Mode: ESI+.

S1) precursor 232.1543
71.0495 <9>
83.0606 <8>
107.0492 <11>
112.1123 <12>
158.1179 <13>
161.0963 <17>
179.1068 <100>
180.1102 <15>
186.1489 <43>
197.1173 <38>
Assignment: The ion is C11H22NO4+. Elutes at 96 s.
Peaks:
  71.0495 = C4H7O+ (C7H15NO3 lost)
  107.0492 = C7H7O+ (C4H15NO3 lost)
  158.1179 = C8H16NO2+ (C3H6O2 lost)
  161.0963 = C11H13O+ (H9NO3 lost)
  179.1068 = C11H15O2+ (2 H2O + NH3 lost)
  186.1489 = C10H20NO2+ (CH2O2 lost)
  197.1173 = C11H17O3+ (H2O + NH3 lost)

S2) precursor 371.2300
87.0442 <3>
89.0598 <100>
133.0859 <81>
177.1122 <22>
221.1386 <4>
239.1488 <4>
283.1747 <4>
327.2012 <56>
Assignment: Octaethylene glycol, OCCOCCOCCOCCOCCOCCOCCOCCO; C16H34O9, [M+H]+. No standard was run. Class: Organooxygen compounds. Elutes at 101 s.
Peaks:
  89.0598 = C4H9O2+
  133.0859 = C6H13O3+
  177.1122 = C8H17O4+ (C8H18O5 lost)
  239.1488 = C10H23O6+ (C6H12O3 lost)
  327.2012 = C14H31O8+ (C2H4O lost)
Candidates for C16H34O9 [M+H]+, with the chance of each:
  Octaethylene glycol, OCCOCCOCCOCCOCCOCCOCCOCCO, p=0.90
  other, p=0.10

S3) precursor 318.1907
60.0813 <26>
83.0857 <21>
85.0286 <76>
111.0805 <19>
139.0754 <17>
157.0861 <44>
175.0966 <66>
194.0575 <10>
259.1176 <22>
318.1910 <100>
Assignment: Level 3: CAR 8:1;O2 | C15H27NO6 | [M+H]+. Elutes at 104 s.
Peaks:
  60.0813 = C3H10N+
  83.0857 = C6H11+
  85.0286 = C4H5O2+
  111.0805 = C7H11O+
  139.0754 = C8H11O2+ (C7H17NO4 lost)
  157.0861 = C8H13O3+ (C7H15NO3 lost)
  175.0966 = C8H15O4+ (C7H13NO2 lost)
  259.1176 = C12H19O6+ (C3H9N lost)
  318.1910 = precursor

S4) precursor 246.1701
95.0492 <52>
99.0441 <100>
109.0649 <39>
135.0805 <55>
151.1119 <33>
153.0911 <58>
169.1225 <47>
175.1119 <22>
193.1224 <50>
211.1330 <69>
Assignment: C12H24NO4+; most likely C12H20O4 as [M+NH4]+. No structure assigned. Elutes at 105 s.
Peaks:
  95.0492 = C6H7O+ (C6H17NO3 lost)
  99.0441 = C5H7O2+ (C7H17NO2 lost)
  109.0649 = C7H9O+ (C5H15NO3 lost)
  135.0805 = C9H11O+ (C3H13NO3 lost)
  151.1119 = C10H15O+ (C2H9NO3 lost)
  153.0911 = C9H13O2+ (C3H11NO2 lost)
  169.1225 = C10H17O2+ (C2H7NO2 lost)
  175.1119 = C12H15O+ (H9NO3 lost)
  193.1224 = C12H17O2+ (2 H2O + NH3 lost)
  211.1330 = C12H19O3+ (H2O + NH3 lost)

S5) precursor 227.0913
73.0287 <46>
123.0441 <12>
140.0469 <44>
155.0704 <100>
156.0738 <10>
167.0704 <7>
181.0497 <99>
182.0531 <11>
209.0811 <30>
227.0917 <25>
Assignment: C11H15O5+; most likely C11H14O5 as [M+H]+. No structure assigned. Class: Organooxygen compounds. Elutes at 109 s.
Peaks:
  73.0287 = C3H5O2+ (C8H10O3 lost)
  123.0441 = C7H7O2+ (C4H8O3 lost)
  140.0469 = C7H8O3+•
  155.0704 = C8H11O3+ (C3H4O2 lost)
  167.0704 = C9H11O3+ (C2H4O2 lost)
  181.0497 = C9H9O4+ (C2H6O lost)
  209.0811 = C11H13O4+ (H2O lost)
  227.0917 = precursor
Candidates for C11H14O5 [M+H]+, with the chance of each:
  COc1cc(C(=O)CCO)cc(OC)c1O, p=0.44
  COc1cc(C(=O)CCO)cc(CO)c1O, p=0.03
  other, p=0.53

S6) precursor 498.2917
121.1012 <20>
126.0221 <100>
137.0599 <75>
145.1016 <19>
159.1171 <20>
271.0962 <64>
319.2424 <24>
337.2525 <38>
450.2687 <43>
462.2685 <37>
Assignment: The ion is best explained as C26H44NO6S+. Elutes at 115 s.
Peaks:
  121.1012 = C9H13+
  126.0221 = C2H8NO3S+
  137.0599 = C8H9O2+
  145.1016 = C11H13+
  159.1171 = C12H15+
  271.0962 = C16H15O4+
  319.2424 = C24H31+ (C2H13NO6S lost)
  337.2525 = C24H33O+ (C2H11NO5S lost)
  450.2687 = C25H40NO4S+ (CH4O2 lost)
  462.2685 = C26H40NO4S+ (2 H2O lost)

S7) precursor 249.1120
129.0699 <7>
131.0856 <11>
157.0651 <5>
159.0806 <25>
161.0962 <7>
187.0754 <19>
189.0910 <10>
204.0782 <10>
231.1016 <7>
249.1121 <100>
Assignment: The ion is C14H17O4+. Possibly formed in the source. Elutes at 119 s.
Peaks:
  129.0699 = C10H9+ (C4H8O4 lost)
  131.0856 = C10H11+ (C4H6O4 lost)
  157.0651 = C11H9O+ (C3H8O3 lost)
  159.0806 = C11H11O+ (C3H6O3 lost)
  161.0962 = C11H13O+ (C3H4O3 lost)
  187.0754 = C12H11O2+ (C2H6O2 lost)
  189.0910 = C12H13O2+ (C2H4O2 lost)
  204.0782 = C12H12O3+•
  231.1016 = C14H15O3+ (H2O lost)
  249.1121 = precursor

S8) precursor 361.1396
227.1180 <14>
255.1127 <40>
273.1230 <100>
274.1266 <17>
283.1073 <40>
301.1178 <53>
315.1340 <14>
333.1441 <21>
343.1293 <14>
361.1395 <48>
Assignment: C18H21N2O6+; most likely C18H20N2O6 as [M+H]+. No structure assigned. Elutes at 123 s.
Peaks:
  227.1180 = C14H15N2O+ (C4H6O5 lost)
  255.1127 = C15H15N2O2+ (C3H6O4 lost)
  273.1230 = C15H17N2O3+ (C3H4O3 lost)
  283.1073 = C16H15N2O3+ (C2H6O3 lost)
  301.1178 = C16H17N2O4+ (C2H4O2 lost)
  315.1340 = C17H19N2O4+ (CH2O2 lost)
  333.1441 = C17H21N2O5+ (CO lost)
  343.1293 = C18H19N2O5+ (H2O lost)
  361.1395 = precursor
Candidates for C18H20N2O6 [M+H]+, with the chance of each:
  CC1=C(CCC(=O)O)C(=Cc2[nH]c(C=O)c(C)c2CCC(=O)O)NC1=O (in silico), p=0.09
  Cc1c(-c2[nH]c(C=O)c(CCC(=O)O)c2C)[nH]c(C=O)c1CCC(=O)O (in silico), p=0.03
  Cc1c(C=O)[nH]c(-c2[nH]c(C=O)c(C)c2CCC(=O)O)c1CCC(=O)O (in silico), p=0.03
  other, p=0.85

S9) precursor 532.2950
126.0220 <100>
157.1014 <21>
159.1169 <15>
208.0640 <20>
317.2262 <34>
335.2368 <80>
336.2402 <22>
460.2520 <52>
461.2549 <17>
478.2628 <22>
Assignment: C26H46NO8S+; most likely C26H45NO8S as [M+H]+. No structure assigned. Class: Steroids and steroid derivatives. Elutes at 126 s.
Peaks:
  126.0220 = C2H8NO3S+
  157.1014 = C12H13+
  159.1169 = C12H15+
  208.0640 = C7H14NO4S+
  317.2262 = C24H29+
  335.2368 = C24H31O+ (C2H15NO7S lost)
  460.2520 = C26H38NO4S+ (H8O4 lost)
  478.2628 = C26H40NO5S+ (3 H2O lost)
Candidates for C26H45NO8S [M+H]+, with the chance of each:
  CC(CCC(=O)NCCS(=O)(=O)O)C1CCC2(O)C3C(O)CC4CC(O)CC(O)C4(C)C3CCC12C, p=0.04
  CC(CCC(=O)NCCS(=O)(=O)O)C1CCC2C3C(O)C(O)C4CC(O)CCC4(C)C3CC(O)C12C (in silico), p=0.03
  CC(CCC(=O)NCCS(=O)(=O)O)C1C(O)CC2C3C(O)C(O)C4CC(O)CCC4(C)C3CCC21C (in silico), p=0.03
  other, p=0.90

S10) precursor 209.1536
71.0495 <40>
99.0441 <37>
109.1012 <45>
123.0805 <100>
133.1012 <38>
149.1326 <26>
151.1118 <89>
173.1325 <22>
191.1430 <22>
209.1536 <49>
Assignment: The ion is C13H21O2+. Elutes at 131 s.
Peaks:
  71.0495 = C4H7O+ (C9H14O lost)
  99.0441 = C5H7O2+ (C8H14 lost)
  109.1012 = C8H13+ (C5H8O2 lost)
  123.0805 = C8H11O+ (C5H10O lost)
  133.1012 = C10H13+ (C3H8O2 lost)
  149.1326 = C11H17+ (C2H4O2 lost)
  151.1118 = C10H15O+ (C3H6O lost)
  173.1325 = C13H17+ (2 H2O lost)
  191.1430 = C13H19O+ (H2O lost)
  209.1536 = precursor

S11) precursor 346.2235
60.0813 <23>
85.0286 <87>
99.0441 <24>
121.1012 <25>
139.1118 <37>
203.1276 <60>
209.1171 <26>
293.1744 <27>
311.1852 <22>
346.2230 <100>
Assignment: Lipid: CAR 10:1;O2 (C17H31NO6, [M+H]+). Elutes at 134 s.
Peaks:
  60.0813 = C3H10N+
  85.0286 = C4H5O2+
  99.0441 = C5H7O2+
  121.1012 = C9H13+
  139.1118 = C9H15O+
  203.1276 = C10H19O4+ (C7H13NO2 lost)
  293.1744 = C17H25O4+ (2 H2O + NH3 lost)
  311.1852 = C17H27O5+ (H2O + NH3 lost)
  346.2230 = precursor

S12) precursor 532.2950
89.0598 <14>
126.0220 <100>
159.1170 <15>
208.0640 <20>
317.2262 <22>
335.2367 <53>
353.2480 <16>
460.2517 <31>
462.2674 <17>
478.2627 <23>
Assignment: C26H46NO8S+; most likely C26H45NO8S as [M+H]+. No structure assigned. Class: Steroids and steroid derivatives. Elutes at 136 s.
Peaks:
  89.0598 = C4H9O2+
  126.0220 = C2H8NO3S+
  159.1170 = C12H15+
  208.0640 = C7H14NO4S+
  317.2262 = C24H29+
  335.2367 = C24H31O+ (C2H15NO7S lost)
  353.2480 = C24H33O2+ (C2H13NO6S lost)
  460.2517 = C26H38NO4S+ (H8O4 lost)
  478.2627 = C26H40NO5S+ (3 H2O lost)
Candidates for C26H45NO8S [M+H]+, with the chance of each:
  CC(CCC(=O)NCCS(=O)(=O)O)C1CCC2C3C(O)CC4C(O)C(O)CCC4(C)C3CC(O)C12C, p=0.09
  CC(CCC(=O)NCCS(=O)(=O)O)C1CCC2(O)C3C(O)CC4CC(O)CC(O)C4(C)C3CCC12C, p=0.05
  CC(CC(O)C(=O)NCCS(=O)(=O)O)C1CC(O)C2C3C(O)CC4CC(O)CCC4(C)C3CCC12C, p=0.05
  CC(CCC(=O)NCCS(=O)(=O)O)C1CCC2C3C(O)C(O)C4CC(O)CCC4(C)C3CC(O)C12C (in silico), p=0.03
  other, p=0.78

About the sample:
Species: Homo sapiens
Instrument: Q Exactive
Method: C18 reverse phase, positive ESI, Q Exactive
Extract: ethanol-water (9:1)
Material: feces
Time: day 1
Repository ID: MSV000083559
